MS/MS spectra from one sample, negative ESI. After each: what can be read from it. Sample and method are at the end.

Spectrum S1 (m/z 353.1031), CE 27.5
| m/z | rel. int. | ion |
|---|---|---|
| 65.0032 | 1 | C4HO- |
| 96.9600 | 1 |  |
| 109.0656 | 1 |  |
| 125.0242 | 1 |  |
| 133.0296 | 24 | C8H5O2- |
| 133.0661 | 3 | C9H9O- |
| 151.0766 | 1 | C9H11O2- |
| 161.0246 | 1 | C9H5O3- |
| 163.0040 | 2 |  |
| 175.0401 | 2 | C10H7O3- |
| 175.0759 | 1 |  |
| 176.0115 | 2 |  |
| 191.0558 | 3 |  |
| 199.0404 | 1 | C12H7O3- |
| 201.0187 | 1 |  |
| 217.0870 | 1 |  |
| 219.0663 | 3 | C12H11O4- |
| 225.0549 | 1 |  |
| 227.0343 | 1 |  |
| 253.0504 | 1 | C15H9O4- |
| 255.0300 | 1 |  |
| 269.0453 | 1 |  |
| 284.0330 | 2 | C15H8O6-• |
| 297.0406 | 10 | C16H9O6- (loss of C4H8) |
| 298.0463 | 2 |  |
| 309.0404 | 10 | C17H9O6- (loss of C3H8) |
| 310.0459 | 2 |  |
| 353.1029 | 100 | C20H17O6- precursor |
ID: Composition C20H17O6-; not identified further.

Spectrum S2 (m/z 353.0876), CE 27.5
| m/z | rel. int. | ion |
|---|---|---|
| 85.0294 | 9 | C4H5O2- |
| 93.0346 | 2 | C6H5O- |
| 127.0403 | 2 | C6H7O3- |
| 179.0352 | 2 |  |
| 191.0560 | 100 | C7H11O6- |
| 192.0594 | 4 |  |
ID: Neutral formula C16H18O9 ([M-H]-); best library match Chlorogenic Acid, SMILES Oc1ccc(C=CC(=O)OC2CC(O)(C(=O)O)CC(O)C2O)cc1O. Could also be 1-Caffeoylquinic acid (O=C(C=Cc1ccc(O)c(O)c1)OC1(C(=O)O)CC(O)C(O)C(O)C1). Belongs to Organic oxygen compounds > Organooxygen compounds.

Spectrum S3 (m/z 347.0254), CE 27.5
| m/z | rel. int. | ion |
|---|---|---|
| 57.0343 | 28 | C3H5O- |
| 61.9880 | 14 |  |
| 67.0191 | 11 | C4H3O- |
| 71.0138 | 100 | C3H3O2- |
| 73.0293 | 12 | C3H5O2- |
| 83.0137 | 31 | C4H3O2- |
| 85.0294 | 22 | C4H5O2- |
| 99.0086 | 47 | C4H3O3- |
| 110.9094 | 10 |  |
| 111.0089 | 59 | C5H3O3- |
| 112.9880 | 22 | C4HO4- |
| 129.0192 | 70 | C5H5O4- |
| 142.9986 | 69 | C5H3O5- |
| 173.0086 | 25 | C6H5O6- |
| 175.0246 | 18 | C6H7O6- |
| 189.0555 | 25 |  |
| 306.2012 | 10 |  |
ID: Composition C12H11O12-; not identified further.

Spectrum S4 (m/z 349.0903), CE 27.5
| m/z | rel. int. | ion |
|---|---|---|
| 59.0138 | 21 | C2H3O2- |
| 71.0138 | 12 | C3H3O2- |
| 85.0296 | 5 | C4H5O2- |
| 89.0245 | 23 | C3H5O3- |
| 95.0135 | 2 | C5H3O2- |
| 101.0245 | 10 | C4H5O3- |
| 113.0245 | 5 | C5H5O3- |
| 119.0349 | 10 | C4H7O4- |
| 135.0302 | 5 |  |
| 151.0609 | 12 | C5H11O5- |
| 161.0459 | 3 | C6H9O5- |
| 179.0562 | 11 | C6H11O6- |
| 191.0559 | 17 |  |
| 229.1760 | 2 |  |
| 289.0237 | 8 |  |
| 313.1139 | 100 | C11H21O10- (loss of HCl) |
| 314.1164 | 6 |  |
| 349.0911 | 34 | C11H22ClO10- precursor |
ID: Level 3: related to the [M+Cl]- ion of maltitol, OCC(O)C(O)C(OC1OC(CO)C(O)C(O)C1O)C(O)CO, with -CH2O (-30.0106 Da). 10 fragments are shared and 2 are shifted. Likely C11H22O10, observed as [M+Cl]-. The link is tentative. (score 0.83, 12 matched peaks).

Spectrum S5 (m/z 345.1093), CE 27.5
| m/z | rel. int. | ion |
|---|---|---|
| 59.0139 | 30 | C2H3O2- |
| 71.0138 | 20 | C3H3O2- |
| 85.0297 | 5 | C4H5O2- |
| 89.0245 | 12 | C3H5O3- |
| 101.0244 | 13 | C4H5O3- |
| 106.0661 | 9 | C7H8N- |
| 113.0245 | 6 | C5H5O3- |
| 119.0352 | 7 | C4H7O4- |
| 121.1027 | 9 | C9H13- |
| 122.0611 | 6 | C7H8NO- |
| 124.0769 | 10 | C7H10NO- |
| 132.0457 | 60 | C8H6NO- |
| 133.0535 | 31 | C8H7NO-• |
| 134.0617 | 10 | C8H8NO- |
| 165.0432 | 44 | C8H7NO3-• |
| 177.0437 | 7 | C9H7NO3-• |
| 186.0925 | 9 | C12H12NO- |
| 209.0326 | 9 | C9H7NO5-• |
| 213.0673 | 6 | C12H9N2O2- |
| 214.1236 | 11 | C14H16NO- |
| 215.1187 | 13 | C13H15N2O- |
| 229.0986 | 6 | C13H13N2O2- |
| 241.0994 | 6 | C14H13N2O2- |
| 257.1299 | 48 | C15H17N2O2- (loss of C2O4) |
| 258.1327 | 5 |  |
| 283.1086 | 15 | C16H15N2O3- (loss of CH2O3) |
| 301.1196 | 42 | C16H17N2O4- (loss of CO2) |
| 345.1091 | 100 | C17H17N2O6- precursor |
ID: Ion C17H17N2O6-, likely [M-H]- of C17H18N2O6; structure open.

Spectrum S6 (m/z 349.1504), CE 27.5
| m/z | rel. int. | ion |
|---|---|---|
| 59.0138 | 100 | C2H3O2- |
ID: Composition C15H25O9-; not identified further.

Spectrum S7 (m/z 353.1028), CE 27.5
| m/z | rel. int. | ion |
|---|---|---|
| 65.0031 | 2 | C4HO- |
| 108.0218 | 1 | C6H4O2-• |
| 109.0657 | 3 | C7H9O- |
| 123.0449 | 1 | C7H7O2- |
| 133.0296 | 8 | C8H5O2- |
| 133.0659 | 9 | C9H9O- |
| 136.0168 | 1 | C7H4O3-• |
| 147.0448 | 1 | C9H7O2- |
| 148.0161 | 1 |  |
| 149.0250 | 3 | C8H5O3- |
| 151.0405 | 1 | C8H7O3- |
| 151.0764 | 7 | C9H11O2- |
| 163.0039 | 1 |  |
| 175.0397 | 4 | C10H7O3- |
| 175.0758 | 2 | C11H11O2- |
| 176.0111 | 4 |  |
| 199.0404 | 3 | C12H7O3- |
| 201.0190 | 3 |  |
| 216.0430 | 1 | C12H8O4-• |
| 219.0664 | 11 | C12H11O4- |
| 240.0431 | 2 | C14H8O4-• |
| 267.1023 | 2 | C17H15O3- (loss of C3H2O3) |
| 285.1135 | 2 |  |
| 297.0403 | 1 | C16H9O6- (loss of C4H8) |
| 298.0478 | 2 |  |
| 309.0401 | 2 | C17H9O6- (loss of C3H8) |
| 309.1127 | 2 |  |
| 353.1028 | 100 | C20H17O6- precursor |
ID: Composition C20H17O6-; not identified further.

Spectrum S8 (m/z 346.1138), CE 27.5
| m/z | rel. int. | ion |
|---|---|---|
| 59.0138 | 9 | C2H3O2- |
| 71.0137 | 9 | C3H3O2- |
| 95.0503 | 6 | C6H7O- |
| 112.0404 | 41 | C5H6NO2- |
| 124.0403 | 14 | C6H6NO2- |
| 126.0561 | 5 | C6H8NO2- |
| 140.0717 | 5 | C7H10NO2- |
| 154.0508 | 8 | C7H8NO3- |
| 166.0508 | 100 | C8H8NO3- |
| 167.0545 | 5 |  |
| 182.0820 | 38 | C9H12NO3- |
| 184.0612 | 12 | C8H10NO4- |
| 226.0718 | 10 | C10H12NO5- |
| 328.1040 | 3 |  |
| 346.1144 | 26 | C14H20NO9- precursor |
ID: Ion C14H20NO9-, likely [M-H]- of C14H21NO9; structure open.

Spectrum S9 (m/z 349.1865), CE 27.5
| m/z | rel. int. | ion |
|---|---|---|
| 59.0138 | 100 | C2H3O2- |
| 71.0137 | 11 | C3H3O2- |
| 73.0294 | 3 |  |
| 85.0293 | 4 |  |
| 101.0245 | 6 | C4H5O3- |
| 113.0243 | 3 |  |
| 159.0452 | 4 | C10H7O2- |
| 161.0458 | 5 | C6H9O5- |
| 203.0346 | 3 |  |
| 307.1759 | 8 | C14H27O7- (loss of C2H2O) |
ID: Composition C16H29O8-; not identified further. Class: Fatty Acyls.

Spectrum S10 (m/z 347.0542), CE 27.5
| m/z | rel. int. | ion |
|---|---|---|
| 59.0138 | 7 | C2H3O2- |
| 71.0138 | 4 |  |
| 89.0246 | 3 |  |
| 97.0294 | 3 |  |
| 109.0295 | 10 | C6H5O2- |
| 135.0451 | 18 | C8H7O2- |
| 143.0501 | 8 | C10H7O- |
| 145.0663 | 2 |  |
| 149.0609 | 9 | C9H9O2- |
| 159.0450 | 3 |  |
| 161.0608 | 12 | C10H9O2- |
| 165.0561 | 3 |  |
| 171.0453 | 12 | C11H7O2- |
| 174.0323 | 4 |  |
| 177.0559 | 12 | C10H9O3- |
| 179.0353 | 2 |  |
| 187.0406 | 5 | C11H7O3- |
| 189.0558 | 100 | C11H9O3- |
| 190.0590 | 5 |  |
| 191.0352 | 3 |  |
| 205.0506 | 3 |  |
| 207.0666 | 8 | C11H11O4- |
| 221.0459 | 5 | C11H9O5- |
| 233.0461 | 2 |  |
| 251.0565 | 5 | C12H11O6- (loss of C2H5ClO2) |
| 311.0775 | 21 | C14H15O8- (loss of HCl) |
| 312.0788 | 2 |  |
ID: Ion C14H16ClO8-, likely [M+Cl]- of C14H16O8; structure open.

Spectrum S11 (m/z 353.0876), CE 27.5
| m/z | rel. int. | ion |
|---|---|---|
| 85.0295 | 6 | C4H5O2- |
| 93.0345 | 2 | C6H5O- |
| 161.0244 | 2 | C9H5O3- |
| 191.0560 | 100 | C7H11O6- |
| 192.0594 | 3 |  |
ID: Level 2: Chlorogenic Acid | C16H18O9 | [M-H]- | O=C(C=Cc1ccc(O)c(O)c1)OC1CC(O)(C(=O)O)CC(O)C1O Ambiguous: 1-Caffeoylquinic acid (O=C(C=Cc1ccc(O)c(O)c1)OC1(C(=O)O)CC(O)C(O)C(O)C1) fits too. (Organic oxygen compounds / Organooxygen compounds).

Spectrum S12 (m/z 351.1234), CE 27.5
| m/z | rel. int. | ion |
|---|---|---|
| 59.0137 | 4 | C2H3O2- |
| 133.0296 | 1 |  |
| 191.0557 | 1 |  |
| 209.0605 | 1 |  |
| 225.0572 | 2 |  |
| 237.0555 | 2 |  |
| 239.0343 | 1 |  |
| 252.0020 | 1 |  |
| 253.0503 | 2 | C15H9O4- (loss of C6H10O) |
| 265.0475 | 2 |  |
| 281.0138 | 2 |  |
| 281.0454 | 52 | C16H9O5- (loss of C5H10) |
| 282.0498 | 5 |  |
| 293.0454 | 55 | C17H9O5- (loss of C4H10) |
| 294.0478 | 4 |  |
| 307.0618 | 1 |  |
| 319.0977 | 3 | C20H15O4- (loss of CH4O) |
| 321.0783 | 2 | C19H13O5- (loss of C2H6) |
| 328.0585 | 4 |  |
| 335.0941 | 1 |  |
| 336.1002 | 12 | C20H16O5-• |
| 351.1235 | 100 | C21H19O5- precursor |
ID: Ion C21H19O5-, likely [M-H]- of C21H20O5; structure open.

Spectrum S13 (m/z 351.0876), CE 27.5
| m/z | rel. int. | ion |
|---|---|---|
| 59.0139 | 4 | C2H3O2- |
| 65.0033 | 8 | C4HO- |
| 79.0555 | 2 | C6H7- |
| 96.9602 | 2 |  |
| 103.0554 | 3 | C8H7- |
| 105.0710 | 4 | C8H9- |
| 107.0503 | 11 | C7H7O- |
| 129.0709 | 4 | C10H9- |
| 130.0426 | 1 |  |
| 131.0504 | 14 | C9H7O- |
| 133.0296 | 9 | C8H5O2- |
| 149.0242 | 2 | C8H5O3- |
| 149.0609 | 15 | C9H9O2- |
| 158.0374 | 1 |  |
| 172.0529 | 2 |  |
| 173.0248 | 1 |  |
| 173.0607 | 15 | C11H9O2- |
| 175.0402 | 7 | C10H7O3- |
| 189.0555 | 2 | C11H9O3- |
| 191.0558 | 2 |  |
| 199.0403 | 3 | C12H7O3- |
| 201.0199 | 9 |  |
| 217.0506 | 34 | C12H9O4- |
| 218.0541 | 2 |  |
| 265.0869 | 2 | C17H13O3- (loss of C3H2O3) |
| 307.0975 | 2 | C19H15O4- (loss of CO2) |
| 323.0927 | 2 | C19H15O5- (loss of CO) |
| 351.0875 | 100 | C20H15O6- precursor |
ID: Composition C20H15O6-; not identified further.

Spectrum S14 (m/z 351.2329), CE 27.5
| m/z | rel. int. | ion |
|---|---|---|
| 59.0137 | 4 | C2H3O2- |
| 61.9881 | 1 |  |
| 93.0347 | 1 | C6H5O- |
| 175.1132 | 3 | C12H15O- |
| 218.9656 | 1 |  |
| 253.2162 | 2 |  |
| 278.1312 | 1 |  |
| 279.1384 | 3 |  |
| 292.1443 | 2 |  |
| 293.1549 | 23 | C20H21O2- (loss of C4H10) |
| 294.1605 | 7 |  |
| 295.1703 | 5 | C20H23O2- (loss of C4H8) |
| 321.1858 | 3 | C22H25O2- (loss of C2H6) |
| 326.1516 | 2 |  |
| 335.2017 | 5 | C23H27O2- (loss of CH4) |
| 336.2079 | 4 |  |
| 343.8188 | 1 |  |
| 349.2162 | 7 |  |
| 351.2328 | 100 | C24H31O2- precursor |
ID: Ion C24H31O2-, likely [M-H]- of C24H32O2; structure open.
Ranked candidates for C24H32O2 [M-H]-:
Cc1cc(C=Cc2cc(C)c(O)cc2C(C)(C)C)c(C(C)(C)C)cc1O 21%
Cc1cc(C=Cc2cc(C)c(O)c(C(C)(C)C)c2)cc(C(C)(C)C)c1O 5%
CC(C)(C)c1cc2c(O)c(c1)CCc1cc(C(C)(C)C)cc(c1O)CC2 4%
Cc1cc(O)c(C(C)(C)C)cc1C=Cc1cc(C(C)(C)C)c(O)cc1C 3%
none of these 67%

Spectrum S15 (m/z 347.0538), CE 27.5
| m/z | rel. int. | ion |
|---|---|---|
| 59.0139 | 7 | C2H3O2- |
| 71.0138 | 5 | C3H3O2- |
| 89.0245 | 3 |  |
| 101.0245 | 2 |  |
| 109.0295 | 8 | C6H5O2- |
| 135.0452 | 15 | C8H7O2- |
| 143.0506 | 8 | C10H7O- |
| 149.0607 | 8 | C9H9O2- |
| 161.0607 | 10 | C10H9O2- |
| 165.0560 | 3 |  |
| 171.0453 | 12 | C11H7O2- |
| 174.0321 | 3 |  |
| 177.0557 | 3 |  |
| 187.0402 | 3 |  |
| 189.0558 | 100 | C11H9O3- |
| 190.0592 | 6 |  |
| 191.0350 | 3 |  |
| 205.0498 | 3 |  |
| 207.0668 | 8 | C11H11O4- |
| 221.0451 | 2 |  |
| 233.0459 | 2 |  |
| 251.0562 | 5 | C12H11O6- (loss of C2H5ClO2) |
| 311.0776 | 17 | C14H15O8- (loss of HCl) |
ID: Ion C14H16ClO8-, likely [M+Cl]- of C14H16O8; structure open.

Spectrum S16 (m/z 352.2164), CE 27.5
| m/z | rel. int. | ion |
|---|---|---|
| 79.9574 | 9 |  |
| 95.9524 | 7 |  |
| 96.9602 | 96 | HO4S- |
| 125.0245 | 3 |  |
| 152.0028 | 3 |  |
| 191.0565 | 5 |  |
| 308.1914 | 3 |  |
| 352.2164 | 100 | C16H34NO5S- precursor |
ID: Ion C16H34NO5S-, likely [M-H]- of C16H35NO5S; structure open. Class: Organic sulfuric acids and derivatives.
Ranked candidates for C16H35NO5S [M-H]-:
CCCCCCCCCCCCN(CCO)CCOS(=O)(=O)O (in silico) 20%
none of these 80%

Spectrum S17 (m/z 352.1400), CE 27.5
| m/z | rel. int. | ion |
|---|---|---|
| 59.0137 | 3 |  |
| 71.0137 | 5 | C3H3O2- |
| 84.0455 | 3 |  |
| 100.0403 | 3 |  |
| 102.0561 | 98 | C4H8NO2- |
| 103.0593 | 2 |  |
| 128.0354 | 69 | C5H6NO3- |
| 135.0455 | 2 |  |
| 135.1182 | 4 |  |
| 146.0459 | 100 | C5H8NO4- |
| 147.0496 | 3 |  |
| 179.0347 | 3 |  |
| 179.1076 | 9 | C11H15O2- |
| 191.0562 | 6 | C7H11O6- |
| 264.1602 | 4 |  |
| 290.1400 | 2 |  |
| 308.1503 | 15 | C16H22NO5- (loss of CO2) |
| 352.1401 | 18 | C17H22NO7- precursor |
ID: Ion C17H22NO7-, likely [M-H]- of C17H23NO7; structure open. Class: Carboxylic acids and derivatives.

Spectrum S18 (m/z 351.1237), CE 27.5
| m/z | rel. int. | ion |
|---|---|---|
| 59.0137 | 2 |  |
| 69.9863 | 3 |  |
| 81.0346 | 58 | C5H5O- |
| 97.0659 | 7 | C6H9O- |
| 121.0661 | 9 | C8H9O- |
| 133.0296 | 3 | C8H5O2- |
| 137.0972 | 69 | C9H13O- |
| 138.1005 | 2 |  |
| 201.0192 | 14 |  |
| 214.0272 | 11 |  |
| 227.0349 | 5 | C13H7O4- |
| 246.0170 | 7 |  |
| 253.0507 | 11 | C15H9O4- (loss of C6H10O) |
| 254.0561 | 2 |  |
| 267.0665 | 2 |  |
| 269.0820 | 3 |  |
| 351.1237 | 100 | C21H19O5- precursor |
ID: Tentative composition C21H19O5-.

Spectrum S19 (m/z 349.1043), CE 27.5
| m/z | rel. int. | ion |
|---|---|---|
| 59.0138 | 30 | C2H3O2- |
| 71.0138 | 13 | C3H3O2- |
| 82.0299 | 15 | C4H4NO- |
| 89.0247 | 6 | C3H5O3- |
| 101.0244 | 7 | C4H5O3- |
| 138.0561 | 14 | C7H8NO2- |
| 164.0354 | 30 | C8H6NO3- |
| 190.0873 | 26 | C11H12NO2- |
| 191.0462 | 25 | C9H7N2O3- |
| 202.0880 | 6 | C12H12NO2- |
| 217.0611 | 10 |  |
| 218.1187 | 40 | C13H16NO2- |
| 231.0783 | 8 | C12H11N2O3- |
| 233.0091 | 9 |  |
| 233.0931 | 84 | C12H13N2O3- |
| 234.0965 | 6 |  |
| 244.0491 | 11 | C12H8N2O4-• |
| 244.0981 | 11 | C14H14NO3- |
| 245.0930 | 19 | C13H13N2O3- |
| 259.0723 | 37 | C13H11N2O4- (loss of C3H6O3) |
| 261.1246 | 18 | C14H17N2O3- (loss of C2O4) |
| 271.0726 | 26 | C14H11N2O4- (loss of C2H6O3) |
| 277.0829 | 8 | C13H13N2O5- (loss of C3H4O2) |
| 287.1039 | 56 | C15H15N2O4- (loss of CH2O3) |
| 305.1152 | 16 | C15H17N2O5- (loss of CO2) |
| 331.0936 | 49 | C16H15N2O6- (loss of H2O) |
| 332.0977 | 6 |  |
| 349.1046 | 100 | C16H17N2O7- precursor |
ID: Ion C16H17N2O7-, likely [M-H]- of C16H18N2O7; structure open.

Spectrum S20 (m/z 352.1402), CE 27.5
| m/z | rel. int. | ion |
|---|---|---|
| 59.0138 | 3 |  |
| 71.0136 | 4 | C3H3O2- |
| 84.0456 | 3 |  |
| 100.0406 | 3 |  |
| 102.0561 | 95 | C4H8NO2- |
| 103.0595 | 2 |  |
| 128.0354 | 76 | C5H6NO3- |
| 135.1179 | 2 |  |
| 146.0459 | 100 | C5H8NO4- |
| 147.0487 | 3 |  |
| 161.0972 | 2 |  |
| 177.0190 | 3 |  |
| 179.1076 | 9 | C11H15O2- |
| 191.0557 | 7 | C7H11O6- |
| 264.1605 | 4 |  |
| 283.0605 | 6 |  |
| 290.1393 | 2 |  |
| 308.1499 | 13 |  |
| 352.1398 | 28 | C17H22NO7- precursor |
ID: Ion C17H22NO7-, likely [M-H]- of C17H23NO7; structure open. Class: Carboxylic acids and derivatives.

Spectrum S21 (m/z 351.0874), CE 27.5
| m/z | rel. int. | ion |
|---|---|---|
| 59.0136 | 3 | C2H3O2- |
| 65.0032 | 8 | C4HO- |
| 65.0397 | 1 |  |
| 71.0654 | 2 |  |
| 79.0554 | 2 | C6H7- |
| 103.0551 | 3 | C8H7- |
| 105.0710 | 4 | C8H9- |
| 107.0503 | 11 | C7H7O- |
| 109.0296 | 1 | C6H5O2- |
| 129.0709 | 3 | C10H9- |
| 131.0504 | 10 | C9H7O- |
| 133.0296 | 8 | C8H5O2- |
| 149.0242 | 2 | C8H5O3- |
| 149.0608 | 14 | C9H9O2- |
| 172.0531 | 1 |  |
| 173.0607 | 13 | C11H9O2- |
| 175.0401 | 5 | C10H7O3- |
| 177.0201 | 1 |  |
| 189.0558 | 2 | C11H9O3- |
| 199.0404 | 3 | C12H7O3- |
| 201.0194 | 7 |  |
| 217.0507 | 26 | C12H9O4- |
| 218.0540 | 1 |  |
| 237.0931 | 1 | C16H13O2- |
| 265.0864 | 1 |  |
| 307.0973 | 3 | C19H15O4- (loss of CO2) |
| 323.0916 | 2 |  |
| 351.0873 | 100 | C20H15O6- precursor |
ID: Composition C20H15O6-; not identified further.

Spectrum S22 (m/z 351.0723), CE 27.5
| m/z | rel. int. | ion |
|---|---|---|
| 59.0138 | 9 | C2H3O2- |
| 60.9931 | 5 | CHO3- |
| 67.0190 | 9 | C4H3O- |
| 71.0139 | 6 | C3H3O2- |
| 77.0397 | 3 |  |
| 85.0297 | 8 | C4H5O2- |
| 87.0089 | 16 | C3H3O3- |
| 93.0346 | 52 | C6H5O- |
| 95.0505 | 3 |  |
| 105.0348 | 18 | C7H5O- |
| 107.0505 | 7 | C7H7O- |
| 109.0295 | 24 | C6H5O2- |
| 111.0453 | 10 | C6H7O2- |
| 117.0349 | 3 |  |
| 123.0453 | 5 | C7H7O2- |
| 133.0297 | 100 | C8H5O2- |
| 134.0334 | 4 |  |
| 135.0454 | 30 | C8H7O2- |
| 150.0326 | 9 |  |
| 155.0354 | 3 |  |
| 173.0457 | 41 | C7H9O5- |
| 177.0193 | 35 | C9H5O4- |
| 179.0348 | 10 | C9H7O4- |
| 191.0562 | 72 |  |
| 192.0596 | 4 |  |
| 215.0562 | 46 | C9H11O6- |
| 307.0818 | 7 |  |
| 351.0726 | 25 | C16H15O9- precursor |
ID: Composition C16H15O9-; not identified further.

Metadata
Study organism: Ficus carica
MS platform: Q Exactive
Data set: Reference metabolome of Ficus carica, several tissues, redundant spectra removed
